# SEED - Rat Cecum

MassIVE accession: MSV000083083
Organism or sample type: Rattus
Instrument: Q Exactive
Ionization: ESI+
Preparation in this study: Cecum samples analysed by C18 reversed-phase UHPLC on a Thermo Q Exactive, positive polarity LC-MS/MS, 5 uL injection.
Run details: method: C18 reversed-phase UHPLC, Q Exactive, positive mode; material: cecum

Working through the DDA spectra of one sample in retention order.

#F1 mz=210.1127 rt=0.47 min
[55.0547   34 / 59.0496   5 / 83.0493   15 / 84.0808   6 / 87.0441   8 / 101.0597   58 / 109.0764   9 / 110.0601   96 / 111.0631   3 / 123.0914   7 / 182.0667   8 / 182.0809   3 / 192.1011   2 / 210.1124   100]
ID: Ion formula C11H16NO3+; adduct and structure open. Estimated probability 0.99.
Assigned peaks: 55.0547 C4H7+; 59.0496 C3H7O+; 83.0493 C5H7O+; 84.0808 C5H10N+; 87.0441 C4H7O2+; 101.0597 C5H9O2+; 110.0601 C6H8NO+; 210.1124 C11H16NO3+ (precursor)

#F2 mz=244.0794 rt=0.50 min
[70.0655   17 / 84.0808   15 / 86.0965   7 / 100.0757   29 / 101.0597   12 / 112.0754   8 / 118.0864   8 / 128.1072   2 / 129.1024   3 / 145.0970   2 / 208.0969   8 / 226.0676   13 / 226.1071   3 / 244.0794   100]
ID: Ion formula C8H15NNaO6+; adduct and structure open. This ion alone may not settle the call. Estimated probability 0.93.
Assigned peaks: 70.0655 C4H8N+; 84.0808 C5H10N+; 86.0965 C5H12N+; 100.0757 C5H10NO+; 101.0597 C5H9O2+; 112.0754 C6H10NO+; 118.0864 C5H12NO2+; 244.0794 C8H15NNaO6+ (precursor)

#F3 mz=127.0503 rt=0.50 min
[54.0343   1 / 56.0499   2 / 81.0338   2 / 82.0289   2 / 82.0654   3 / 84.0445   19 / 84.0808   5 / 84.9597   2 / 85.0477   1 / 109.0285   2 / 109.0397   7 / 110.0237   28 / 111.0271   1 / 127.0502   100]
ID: Thymine, C5H6N2O2, [M+H]+, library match (level 2). SMILES Cc1cnc(O)nc1O. Compound class: Organoheterocyclic compounds / Diazines.
Assigned peaks: 54.0343 C3H4N+ loss of C2H3NO2; 56.0499 C3H6N+ loss of C2HNO2; 82.0289 C4H4NO+ loss of CH3NO; 84.0445 C4H6NO+ loss of HNCO; 109.0397 C5H5N2O+ loss of H2O; 110.0237 C5H4NO2+ loss of NH3; 127.0502 C5H7N2O2+ (precursor)

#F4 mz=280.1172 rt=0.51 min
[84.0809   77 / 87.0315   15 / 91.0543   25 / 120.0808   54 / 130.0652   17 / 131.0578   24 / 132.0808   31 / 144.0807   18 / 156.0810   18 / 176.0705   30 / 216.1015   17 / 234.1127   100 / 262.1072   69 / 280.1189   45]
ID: Ion formula C14H18NO5+; adduct and structure open. Class: Carboxylic acids and derivatives. Estimated probability 0.99.
Assigned peaks: 84.0809 C5H10N+; 91.0543 C7H7+; 120.0808 C8H10N+; 130.0652 C9H8N+; 132.0808 C9H10N+; 144.0807 C10H10N+; 156.0810 C11H10N+; 176.0705 C10H10NO2+; 216.1015 C13H14NO2+ loss of CH2O2 + H2O; 234.1127 C13H16NO3+ loss of CH2O2; 262.1072 C14H16NO4+ loss of H2O; 280.1189 C14H18NO5+ (precursor)

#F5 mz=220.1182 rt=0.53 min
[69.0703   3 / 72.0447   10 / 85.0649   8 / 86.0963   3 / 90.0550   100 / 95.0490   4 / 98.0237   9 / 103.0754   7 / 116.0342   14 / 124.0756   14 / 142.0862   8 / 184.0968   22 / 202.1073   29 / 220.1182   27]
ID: C9H17NO5, seen as [M+H]+. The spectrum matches pantothenic acid, CC(C)(CO)C(O)C(=O)NCCC(=O)O (MSI level 2). No standard was run, so an isomer is possible. Class: Organooxygen compounds.
Assigned peaks: 69.0703 C5H9+; 72.0447 C3H6NO+; 85.0649 C5H9O+; 86.0963 C5H12N+; 90.0550 C3H8NO2+; 95.0490 C6H7O+; 98.0237 C4H4NO2+; 103.0754 C5H11O2+; 116.0342 C4H6NO3+; 124.0756 C7H10NO+ loss of C2H8O4; 142.0862 C7H12NO2+ loss of C2H6O3; 184.0968 C9H14NO3+ loss of 2 H2O; 202.1073 C9H16NO4+ loss of H2O; 220.1182 C9H18NO5+ (precursor)

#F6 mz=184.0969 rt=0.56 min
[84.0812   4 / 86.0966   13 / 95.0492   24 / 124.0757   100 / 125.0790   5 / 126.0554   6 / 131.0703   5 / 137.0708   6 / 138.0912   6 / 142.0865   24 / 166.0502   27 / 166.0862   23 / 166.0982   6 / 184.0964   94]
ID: Ion formula C9H14NO3+; adduct and structure open. Estimated probability 1.00.
Assigned peaks: 84.0812 C5H10N+; 86.0966 C5H12N+ loss of C4H2O3; 95.0492 C6H7O+ loss of C3H7NO2; 124.0757 C7H10NO+ loss of C2H4O2; 126.0554 C6H8NO2+ loss of C3H6O; 131.0703 C6H11O3+ loss of C3H3N; 138.0912 C8H12NO+ loss of CH2O2; 142.0865 C7H12NO2+ loss of C2H2O; 166.0862 C9H12NO2+ loss of H2O; 184.0964 C9H14NO3+ (precursor)

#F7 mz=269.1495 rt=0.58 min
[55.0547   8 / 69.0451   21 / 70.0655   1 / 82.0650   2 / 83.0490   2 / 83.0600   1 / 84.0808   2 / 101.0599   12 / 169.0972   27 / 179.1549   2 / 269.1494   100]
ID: Ion formula C13H21N2O4+; adduct and structure open. This ion alone may not settle the call. Estimated probability 0.92.
Assigned peaks: 55.0547 C4H7+; 69.0451 C3H5N2+; 70.0655 C4H8N+; 82.0650 C5H8N+; 83.0490 C5H7O+; 83.0600 C4H7N2+; 84.0808 C5H10N+; 101.0599 C5H9O2+; 169.0972 C8H13N2O2+; 179.1549 C11H19N2+ loss of C2H2O4; 269.1494 C13H21N2O4+ (precursor)

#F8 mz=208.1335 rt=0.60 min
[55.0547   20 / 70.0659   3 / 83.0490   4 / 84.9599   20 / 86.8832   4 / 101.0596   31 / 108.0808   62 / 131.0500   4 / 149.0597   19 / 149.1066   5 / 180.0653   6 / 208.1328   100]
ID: Ion formula C12H18NO2+; adduct and structure open. Estimated probability 1.00.
Assigned peaks: 55.0547 C4H7+; 70.0659 C4H8N+; 83.0490 C5H7O+; 101.0596 C5H9O2+; 108.0808 C7H10N+; 131.0500 C9H7O+ loss of C3H11NO; 149.0597 C9H9O2+ loss of C3H9N; 208.1328 C12H18NO2+ (precursor)

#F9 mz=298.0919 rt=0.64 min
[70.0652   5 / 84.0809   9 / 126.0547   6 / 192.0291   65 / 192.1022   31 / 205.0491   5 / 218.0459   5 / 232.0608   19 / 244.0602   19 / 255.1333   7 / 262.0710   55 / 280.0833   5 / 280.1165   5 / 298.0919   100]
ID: Likely formula C13H15NO7 ([M+H]+, ion C13H16NO7+). Estimated probability 0.85.
Assigned peaks: 70.0652 C4H8N+; 84.0809 C5H10N+; 126.0547 C6H8NO2+; 192.0291 C9H6NO4+; 192.1022 C11H14NO2+; 205.0491 C11H9O4+ loss of C2H7NO3; 232.0608 C12H10NO4+ loss of CH6O3; 244.0602 C13H10NO4+ loss of 3 H2O; 262.0710 C13H12NO5+ loss of 2 H2O; 298.0919 C13H16NO7+ (precursor)

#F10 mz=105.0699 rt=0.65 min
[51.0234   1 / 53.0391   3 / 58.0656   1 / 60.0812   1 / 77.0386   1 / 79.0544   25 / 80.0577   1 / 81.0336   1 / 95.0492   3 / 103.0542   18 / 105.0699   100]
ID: Ion formula C8H9+; adduct and structure open. Estimated probability 1.00.
Assigned peaks: 53.0391 C4H5+ loss of C4H4; 79.0544 C6H7+ loss of C2H2; 105.0699 C8H9+ (precursor)

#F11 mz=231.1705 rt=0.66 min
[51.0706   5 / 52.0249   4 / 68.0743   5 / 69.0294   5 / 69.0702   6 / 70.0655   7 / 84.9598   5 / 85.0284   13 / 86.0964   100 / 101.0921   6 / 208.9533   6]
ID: Likely formula C11H22N2O3 ([M+H]+, ion C11H23N2O3+). Class: Carboxylic acids and derivatives. Estimated probability 0.94.
Assigned peaks: 69.0702 C5H9+; 70.0655 C4H8N+; 85.0284 C4H5O2+; 86.0964 C5H12N+

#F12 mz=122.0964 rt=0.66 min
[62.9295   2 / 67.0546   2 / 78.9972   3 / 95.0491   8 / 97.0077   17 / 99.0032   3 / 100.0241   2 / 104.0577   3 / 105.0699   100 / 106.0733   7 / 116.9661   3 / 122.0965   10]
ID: Ion formula C8H12N+; adduct and structure open. Class: Benzene and substituted derivatives. Estimated probability 1.00.
Assigned peaks: 105.0699 C8H9+ loss of NH3; 122.0965 C8H12N+ (precursor)

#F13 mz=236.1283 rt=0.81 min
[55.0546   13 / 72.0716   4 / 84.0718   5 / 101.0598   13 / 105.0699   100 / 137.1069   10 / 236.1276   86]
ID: Ion formula C13H18NO3+; adduct and structure open. Estimated probability 0.99.
Assigned peaks: 55.0546 C4H7+; 101.0598 C5H9O2+; 105.0699 C8H9+; 236.1276 C13H18NO3+ (precursor)

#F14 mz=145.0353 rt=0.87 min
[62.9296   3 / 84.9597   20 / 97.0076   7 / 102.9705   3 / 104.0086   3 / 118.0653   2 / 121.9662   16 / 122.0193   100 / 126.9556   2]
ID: Unknown.

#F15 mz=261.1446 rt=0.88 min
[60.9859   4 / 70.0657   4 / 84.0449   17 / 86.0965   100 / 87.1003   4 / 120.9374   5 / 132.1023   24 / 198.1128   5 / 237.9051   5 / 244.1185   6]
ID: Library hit: gamma-Glutamylleucine; C11H20N2O5; [M+H]+; C(=O)(O)C(N)CCC(O)=NC(CC(C)C)C(=O)O. No standard was run, so an isomer is possible. Compound class: Organic acids and derivatives / Carboxylic acids and derivatives.
Assigned peaks: 84.0449 C4H6NO+; 86.0965 C5H12N+; 132.1023 C6H14NO2+; 198.1128 C10H16NO3+ loss of CH5NO2; 244.1185 C11H18NO5+ loss of NH3

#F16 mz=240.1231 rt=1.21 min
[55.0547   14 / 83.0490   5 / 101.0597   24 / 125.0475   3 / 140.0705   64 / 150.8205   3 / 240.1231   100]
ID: Ion formula C12H18NO4+; adduct and structure open. Estimated probability 0.99.
Assigned peaks: 55.0547 C4H7+; 83.0490 C5H7O+; 101.0597 C5H9O2+; 140.0705 C7H10NO2+; 240.1231 C12H18NO4+ (precursor)

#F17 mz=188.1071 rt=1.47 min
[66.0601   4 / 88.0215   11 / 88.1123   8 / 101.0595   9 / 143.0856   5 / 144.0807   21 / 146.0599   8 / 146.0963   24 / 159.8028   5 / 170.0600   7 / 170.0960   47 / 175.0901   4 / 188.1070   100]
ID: Ion formula C12H14NO+; adduct and structure open. Estimated probability 1.00.
Assigned peaks: 143.0856 C11H11+ loss of CH3NO; 144.0807 C10H10N+ loss of C2H4O; 146.0599 C9H8NO+ loss of C3H6; 146.0963 C10H12N+ loss of C2H2O; 170.0960 C12H12N+ loss of H2O; 188.1070 C12H14NO+ (precursor)

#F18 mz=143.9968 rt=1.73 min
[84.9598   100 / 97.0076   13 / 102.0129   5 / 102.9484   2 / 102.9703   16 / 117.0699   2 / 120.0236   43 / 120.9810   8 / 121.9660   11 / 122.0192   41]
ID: Not annotated.

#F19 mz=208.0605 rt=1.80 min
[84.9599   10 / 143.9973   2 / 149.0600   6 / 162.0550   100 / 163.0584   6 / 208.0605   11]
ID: Likely formula C10H9NO4 ([M+H]+, ion C10H10NO4+). Estimated probability 0.92.
Assigned peaks: 149.0600 C9H9O2+ loss of CHNO2; 162.0550 C9H8NO2+ loss of CH2O2; 208.0605 C10H10NO4+ (precursor)

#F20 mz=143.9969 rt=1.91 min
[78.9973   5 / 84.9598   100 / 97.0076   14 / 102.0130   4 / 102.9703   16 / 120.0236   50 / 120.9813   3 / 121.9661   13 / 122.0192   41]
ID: No confident match or formula.

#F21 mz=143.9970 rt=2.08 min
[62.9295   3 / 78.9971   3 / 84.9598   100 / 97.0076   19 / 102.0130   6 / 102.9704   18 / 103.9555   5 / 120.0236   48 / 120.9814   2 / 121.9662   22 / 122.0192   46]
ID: No annotation.

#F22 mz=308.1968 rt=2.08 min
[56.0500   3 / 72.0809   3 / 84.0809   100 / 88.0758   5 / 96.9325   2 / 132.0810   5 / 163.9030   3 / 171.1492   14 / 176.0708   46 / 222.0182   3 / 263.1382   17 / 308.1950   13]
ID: Ion formula C16H26N3O3+; adduct and structure open. Estimated probability 0.98.
Assigned peaks: 84.0809 C5H10N+; 88.0758 C4H10NO+; 132.0810 C9H10N+; 171.1492 C9H19N2O+; 176.0708 C10H10NO2+; 263.1382 C14H19N2O3+ loss of C2H7N; 308.1950 C16H26N3O3+ (precursor)

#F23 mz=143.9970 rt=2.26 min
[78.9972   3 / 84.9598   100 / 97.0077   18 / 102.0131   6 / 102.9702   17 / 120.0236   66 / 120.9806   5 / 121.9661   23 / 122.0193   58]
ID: Unknown.

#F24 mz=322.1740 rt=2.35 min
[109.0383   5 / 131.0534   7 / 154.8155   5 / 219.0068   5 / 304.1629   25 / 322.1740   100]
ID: Unknown.

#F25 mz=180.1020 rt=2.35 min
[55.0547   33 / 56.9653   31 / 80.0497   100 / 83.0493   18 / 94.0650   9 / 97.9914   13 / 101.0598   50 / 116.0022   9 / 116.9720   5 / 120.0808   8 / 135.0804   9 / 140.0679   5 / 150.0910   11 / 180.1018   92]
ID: Ion formula C10H14NO2+; adduct and structure open. Estimated probability 1.00.
Assigned peaks: 55.0547 C4H7+; 80.0497 C5H6N+; 83.0493 C5H7O+ loss of C5H7NO; 94.0650 C6H8N+ loss of C4H6O2; 101.0598 C5H9O2+ loss of C5H5N; 120.0808 C8H10N+ loss of C2H4O2; 135.0804 C9H11O+ loss of CH3NO; 150.0910 C9H12NO+ loss of CH2O; 180.1018 C10H14NO2+ (precursor)
Candidates for C10H14NO2 [M]+, with the chance of each: carboxybutylpyridinium, O=C(O)CCCC[n+]1ccccc1: 0.29; other: 0.71

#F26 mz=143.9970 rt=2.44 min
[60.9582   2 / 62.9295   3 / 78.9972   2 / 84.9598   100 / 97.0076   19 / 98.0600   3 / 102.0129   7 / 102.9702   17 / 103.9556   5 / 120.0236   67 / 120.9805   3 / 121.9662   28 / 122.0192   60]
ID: Unknown.

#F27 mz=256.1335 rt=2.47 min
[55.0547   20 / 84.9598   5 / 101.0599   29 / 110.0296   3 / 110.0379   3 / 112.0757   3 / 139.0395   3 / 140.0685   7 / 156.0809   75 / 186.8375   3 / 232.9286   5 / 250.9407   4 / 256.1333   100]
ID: Likely formula C16H18NO2 ([M]+, ion C16H18NO2+). Class: Pyridines and derivatives. Estimated probability 0.94.
Assigned peaks: 55.0547 C4H7+; 101.0599 C5H9O2+; 156.0809 C11H10N+; 256.1333 C16H18NO2+ (precursor)
Candidates for C16H18NO2 [M]+, with the chance of each: O=C(O)CCCC[n+]1ccc(-c2ccccc2)cc1 (in silico): 0.18; O=C(O)CCCC[n+]1cccc(-c2ccccc2)c1 (in silico): 0.03; other: 0.79

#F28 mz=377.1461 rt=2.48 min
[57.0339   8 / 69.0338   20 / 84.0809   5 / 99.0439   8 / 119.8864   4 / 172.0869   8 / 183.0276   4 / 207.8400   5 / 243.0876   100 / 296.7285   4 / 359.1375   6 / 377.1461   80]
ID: [M+H]+ of Riboflavin (C17H20N4O6); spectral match. Cc1cc2nc3c(=O)[nH]c(=O)nc-3n(CC(O)C(O)C(O)CO)c2cc1C Regioisomers cannot be ruled out by MS2. (Pteridines and derivatives).
Assigned peaks: 57.0339 C3H5O+; 69.0338 C4H5O+; 99.0439 C5H7O2+; 172.0869 C10H10N3+; 243.0876 C12H11N4O2+; 377.1461 C17H21N4O6+ (precursor)

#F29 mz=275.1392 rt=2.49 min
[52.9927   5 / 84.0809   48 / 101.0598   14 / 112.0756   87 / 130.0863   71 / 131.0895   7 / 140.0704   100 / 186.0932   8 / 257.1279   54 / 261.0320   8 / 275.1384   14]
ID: Likely formula C15H18N2O3 ([M+H]+, ion C15H19N2O3+). Estimated probability 0.96.
Assigned peaks: 84.0809 C5H10N+; 101.0598 C5H9O2+; 112.0756 C6H10NO+; 130.0863 C6H12NO2+; 140.0704 C7H10NO2+; 257.1279 C15H17N2O2+ loss of H2O; 275.1384 C15H19N2O3+ (precursor)
Candidates for C15H18N2O3 [M+H]+, with the chance of each: O=C(O)CCCCNCC(=O)c1c[nH]c2ccccc12 (in silico): 0.10; other: 0.90

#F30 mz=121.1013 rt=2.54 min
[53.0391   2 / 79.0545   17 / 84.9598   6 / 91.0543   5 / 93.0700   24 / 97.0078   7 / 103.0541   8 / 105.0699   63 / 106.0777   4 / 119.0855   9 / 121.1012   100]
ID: Ion formula C9H13+; adduct and structure open. Class: Benzene and substituted derivatives. Estimated probability 1.00.
Assigned peaks: 79.0545 C6H7+ loss of C3H6; 91.0543 C7H7+ loss of C2H6; 93.0700 C7H9+ loss of C2H4; 105.0699 C8H9+ loss of CH4; 121.1012 C9H13+ (precursor)

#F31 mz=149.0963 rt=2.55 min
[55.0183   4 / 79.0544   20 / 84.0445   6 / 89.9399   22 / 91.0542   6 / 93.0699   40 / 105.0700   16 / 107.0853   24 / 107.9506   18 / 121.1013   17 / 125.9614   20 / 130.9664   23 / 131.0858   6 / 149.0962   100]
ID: Ion formula C10H13O+; adduct and structure open. Estimated probability 1.00.
Assigned peaks: 55.0183 C3H3O+ loss of C7H10; 79.0544 C6H7+ loss of C4H6O; 91.0542 C7H7+ loss of C3H6O; 93.0699 C7H9+ loss of C3H4O; 105.0700 C8H9+ loss of C2H4O; 107.0853 C8H11+ loss of C2H2O; 121.1013 C9H13+ loss of CO; 131.0858 C10H11+ loss of H2O; 149.0962 C10H13O+ (precursor)
Candidates for C10H14O2 [M+H-H2O]+, with the chance of each: 4-cyclohexa-1,5-dien-1-ylbutanoic acid, O=C(O)CCCC1=CCCC=C1: 0.04; other: 0.96

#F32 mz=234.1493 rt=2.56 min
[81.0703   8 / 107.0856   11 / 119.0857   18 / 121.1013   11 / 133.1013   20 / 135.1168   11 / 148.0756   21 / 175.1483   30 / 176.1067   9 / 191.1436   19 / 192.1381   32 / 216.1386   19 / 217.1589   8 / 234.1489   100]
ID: Ion formula probably C14H20NO2+. Estimated probability 0.82.
Assigned peaks: 81.0703 C6H9+; 107.0856 C8H11+; 119.0857 C9H11+; 121.1013 C9H13+; 133.1013 C10H13+; 135.1168 C10H15+ loss of C4H5NO2; 148.0756 C9H10NO+ loss of C5H10O; 175.1483 C13H19+ loss of CHNO2; 176.1067 C11H14NO+ loss of C3H6O; 191.1436 C13H19O+ loss of HNCO; 192.1381 C12H18NO+ loss of C2H2O; 216.1386 C14H18NO+ loss of H2O; 234.1489 C14H20NO2+ (precursor)

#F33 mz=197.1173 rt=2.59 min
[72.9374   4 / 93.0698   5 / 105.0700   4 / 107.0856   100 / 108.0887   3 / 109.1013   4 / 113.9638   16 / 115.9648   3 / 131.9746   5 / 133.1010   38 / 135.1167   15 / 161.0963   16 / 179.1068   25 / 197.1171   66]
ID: C11H16O3, [M+H]+: Loliolide or an isomer (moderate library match). CC1(C)CC(O)CC2(C)OC(=O)C=C12. (Organoheterocyclic compounds > Benzofurans).
Assigned peaks: 93.0698 C7H9+; 105.0700 C8H9+ loss of C3H8O3; 107.0856 C8H11+ loss of C3H6O3; 109.1013 C8H13+ loss of C3H4O3; 133.1010 C10H13+ loss of CH2O2 + H2O; 135.1167 C10H15+ loss of CH2O3; 161.0963 C11H13O+ loss of 2 H2O; 179.1068 C11H15O2+ loss of H2O; 197.1171 C11H17O3+ (precursor)
